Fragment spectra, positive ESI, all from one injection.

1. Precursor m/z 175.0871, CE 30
175.0869  999 C10H11N2O+ (precursor)
158.0603  273 C10H8NO+
91.0545  258 C7H7+
130.0654  200 C9H8N+
120.0559  156
112.0760  141
118.0864  140
147.0920  128 C9H11N2+
132.0448  116 C8H6NO+
72.0810  115
Result: Best ion formula, uncertain: C10H11N2O+.
Chance of each structure for C10H10N2O [M+H]+: indole-3-acetamide, NC(=O)Cc1c[nH]c2ccccc12 0.29; not listed 0.71

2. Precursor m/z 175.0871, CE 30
175.0869  999 C10H11N2O+ (precursor)
130.0655  319 C9H8N+
158.0604  247 C10H8NO+
91.0545  215 C7H7+
157.0764  203 C10H9N2+
72.0811  140
70.0652  128 C4H8N+
147.0919  108 C9H11N2+
133.0840  99
120.0560  90
Result: Best ion formula, uncertain: C10H11N2O+.

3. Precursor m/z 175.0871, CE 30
175.0870  999 C10H11N2O+ (precursor)
158.0603  359 C10H8NO+
130.0654  237 C9H8N+
72.0809  195
91.0546  162 C7H7+
118.0865  126
132.0447  114 C8H6NO+
133.0837  112
157.0769  94 C10H9N2+
147.0918  90 C9H11N2+
Result: Best ion formula, uncertain: C10H11N2O+.

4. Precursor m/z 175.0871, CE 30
175.0867  999 C10H11N2O+ (precursor)
158.0604  256 C10H8NO+
130.0654  231 C9H8N+
72.0810  223
91.0545  185 C7H7+
147.0919  171 C9H11N2+
129.1027  157
157.0762  126 C10H9N2+
70.0653  125 C4H8N+
132.0448  112 C8H6NO+
Result: The ion is C10H11N2O+.

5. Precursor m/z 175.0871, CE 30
175.0869  999 C10H11N2O+ (precursor)
130.0653  285 C9H8N+
158.0602  249 C10H8NO+
91.0544  234 C7H7+
72.0810  232
129.1028  185
112.0761  152
153.8805  145
70.0653  144 C4H8N+
157.0764  133 C10H9N2+
Result: Best ion formula, uncertain: C10H11N2O+.

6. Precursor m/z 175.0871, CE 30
175.0868  999 C10H11N2O+ (precursor)
130.0654  362 C9H8N+
91.0545  350 C7H7+
72.0810  289
158.0605  281 C10H8NO+
147.0917  213 C9H11N2+
153.8856  135
129.1027  121
112.0759  109
120.0808  103 C8H10N+
Result: The ion is C10H11N2O+.

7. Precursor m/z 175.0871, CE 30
175.0870  999 C10H11N2O+ (precursor)
130.0653  371 C9H8N+
72.0810  235
91.0545  228 C7H7+
158.0603  224 C10H8NO+
132.0448  117 C8H6NO+
133.0840  116
112.0757  115
70.0655  102 C4H8N+
147.0921  94 C9H11N2+
Result: The ion is C10H11N2O+.

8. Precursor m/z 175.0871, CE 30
175.0869  999 C10H11N2O+ (precursor)
130.0654  521 C9H8N+
91.0545  333 C7H7+
72.0810  209
147.0638  183
158.0605  161 C10H8NO+
157.0762  144 C10H9N2+
132.0450  134 C8H6NO+
147.0921  96 C9H11N2+
133.0846  86
Result: The ion is C10H11N2O+.

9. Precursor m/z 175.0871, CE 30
175.0869  999 C10H11N2O+ (precursor)
130.0655  478 C9H8N+
72.0810  255
158.0603  164 C10H8NO+
157.0765  147 C10H9N2+
132.0449  128 C8H6NO+
91.0545  119 C7H7+
112.0760  100
149.0633  98
118.0865  91
Result: Likely formula C10H10N2O ([M+H]+, ion C10H11N2O+).
Chance of each structure for C10H10N2O [M+H]+: indole-3-acetamide, NC(=O)Cc1c[nH]c2ccccc12 0.20; not listed 0.80

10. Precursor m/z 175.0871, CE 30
175.0871  999 C10H11N2O+ (precursor)
130.0655  390 C9H8N+
72.0810  294
158.0605  236 C10H8NO+
157.0764  107 C10H9N2+
112.0759  102
116.0708  94
169.0206  80
86.0564  75
Result: Likely formula C10H10N2O ([M+H]+, ion C10H11N2O+).
Chance of each structure for C10H10N2O [M+H]+: indole-3-acetamide, NC(=O)Cc1c[nH]c2ccccc12 0.20; not listed 0.80

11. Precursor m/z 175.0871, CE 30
175.0872  999 C10H11N2O+ (precursor)
130.0656  492 C9H8N+
158.0605  310 C10H8NO+
72.0810  264
157.0768  159 C10H9N2+
147.0921  122 C9H11N2+
132.0453  103 C8H6NO+
60.0558  100
91.0543  92 C7H7+
74.8866  73
Result: Best ion formula, uncertain: C10H11N2O+.

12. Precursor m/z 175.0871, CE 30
175.0869  999 C10H11N2O+ (precursor)
130.0658  533 C9H8N+
72.0810  440
158.0603  414 C10H8NO+
129.1025  138
132.0449  116 C8H6NO+
84.9260  112
153.8582  111
157.0768  98 C10H9N2+
Result: Best ion formula, uncertain: C10H11N2O+.

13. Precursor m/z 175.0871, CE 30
175.0870  999 C10H11N2O+ (precursor)
130.0657  439 C9H8N+
72.0810  338
158.0605  302 C10H8NO+
157.0768  184 C10H9N2+
129.1027  107
147.0553  99 C8H7N2O+
133.0847  93
44.9869  85
91.0547  78 C7H7+
Result: Likely formula C10H10N2O ([M+H]+, ion C10H11N2O+).
Chance of each structure for C10H10N2O [M+H]+: indole-3-acetamide, NC(=O)Cc1c[nH]c2ccccc12 0.20; not listed 0.80

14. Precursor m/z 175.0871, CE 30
175.0871  999 C10H11N2O+ (precursor)
130.0653  363 C9H8N+
72.0811  307
158.0606  227 C10H8NO+
132.0451  162 C8H6NO+
133.0847  130
147.0922  113 C9H11N2+
147.0642  72
148.8716  66
Result: The ion is C10H11N2O+.
Chance of each structure for C10H10N2O [M+H]+: indole-3-acetamide, NC(=O)Cc1c[nH]c2ccccc12 0.24; N-(1H-indol-3-ylmethyl)formamide, O=CNCc1c[nH]c2ccccc12 0.04; not listed 0.72

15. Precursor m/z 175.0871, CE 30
175.0871  999 C10H11N2O+ (precursor)
130.0654  339 C9H8N+
158.0602  306 C10H8NO+
72.0809  267
132.0447  129 C8H6NO+
157.0765  113 C10H9N2+
147.0926  102 C9H11N2+
112.0762  94
118.0867  80
52.9761  65
Result: Best ion formula, uncertain: C10H11N2O+.

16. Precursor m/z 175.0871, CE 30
175.0868  999 C10H11N2O+ (precursor)
130.0650  339 C9H8N+
158.0603  311 C10H8NO+
72.0809  250
157.0763  129 C10H9N2+
132.0444  102 C8H6NO+
112.0755  98
122.1622  87
133.0844  87
153.8630  80
Result: The ion is C10H11N2O+.
Chance of each structure for C10H10N2O [M+H]+: indole-3-acetamide, NC(=O)Cc1c[nH]c2ccccc12 0.24; N-(1H-indol-3-ylmethyl)formamide, O=CNCc1c[nH]c2ccccc12 0.04; not listed 0.72

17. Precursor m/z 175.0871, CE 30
175.0869  999 C10H11N2O+ (precursor)
130.0654  417 C9H8N+
158.0604  256 C10H8NO+
72.0809  222
118.0867  150
157.0764  140 C10H9N2+
132.0447  130 C8H6NO+
147.0920  91 C9H11N2+
58.0084  88
166.9321  79
Result: The ion is C10H11N2O+.
Chance of each structure for C10H10N2O [M+H]+: indole-3-acetamide, NC(=O)Cc1c[nH]c2ccccc12 0.24; N-(1H-indol-3-ylmethyl)formamide, O=CNCc1c[nH]c2ccccc12 0.04; not listed 0.72

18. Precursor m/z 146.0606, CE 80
146.0605  999 C9H8NO+ (precursor)
91.0543  820 C7H7+
118.0655  468 C8H8N+
128.0499  412 C9H6N+
117.0576  239 C8H7N+•
129.0529  166
53.0421  140
53.0823  135
67.9214  129
41.0497  118
Result: The ion is C9H8NO+. May be an in-source fragment.

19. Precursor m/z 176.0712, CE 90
130.0656  999 C9H8N+
103.0546  387 C8H7+
106.0654  293 C7H8N+
55.0180  261 C3H3O+
95.0491  153 C6H7O+
40.0046  153
157.9709  151
67.0935  138
81.1090  134
55.9286  117
Result: Likely formula C10H9NO2 ([M+H]+, ion C10H10NO2+).
Chance of each structure for C10H9NO2 [M+H]+: Indole-3-acetic acid, O=C(O)Cc1c[nH]c2ccccc12 0.21; 3,4-dihydroisoquinoline-1-carboxylic acid, O=C(O)C1=NCCc2ccccc21 0.04; not listed 0.75

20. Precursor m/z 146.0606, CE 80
146.0603  999 C9H8NO+ (precursor)
91.0544  650 C7H7+
118.0654  439 C8H8N+
128.0499  423 C9H6N+
65.0387  140 C5H5+
95.0496  122
91.0513  106
85.0932  93
47.9336  91
Result: The ion is C9H8NO+. May be an in-source fragment.

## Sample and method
Organism or sample type: Bacteroides uniformis
MS platform: Thermo Orbitrap Exploris 480
Preparation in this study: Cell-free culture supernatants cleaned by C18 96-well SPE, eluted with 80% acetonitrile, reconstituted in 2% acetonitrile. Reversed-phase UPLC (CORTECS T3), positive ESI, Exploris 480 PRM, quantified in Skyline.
Medium: tryptic soy broth
Material: culture supernatant
Strain: strain C8
Sample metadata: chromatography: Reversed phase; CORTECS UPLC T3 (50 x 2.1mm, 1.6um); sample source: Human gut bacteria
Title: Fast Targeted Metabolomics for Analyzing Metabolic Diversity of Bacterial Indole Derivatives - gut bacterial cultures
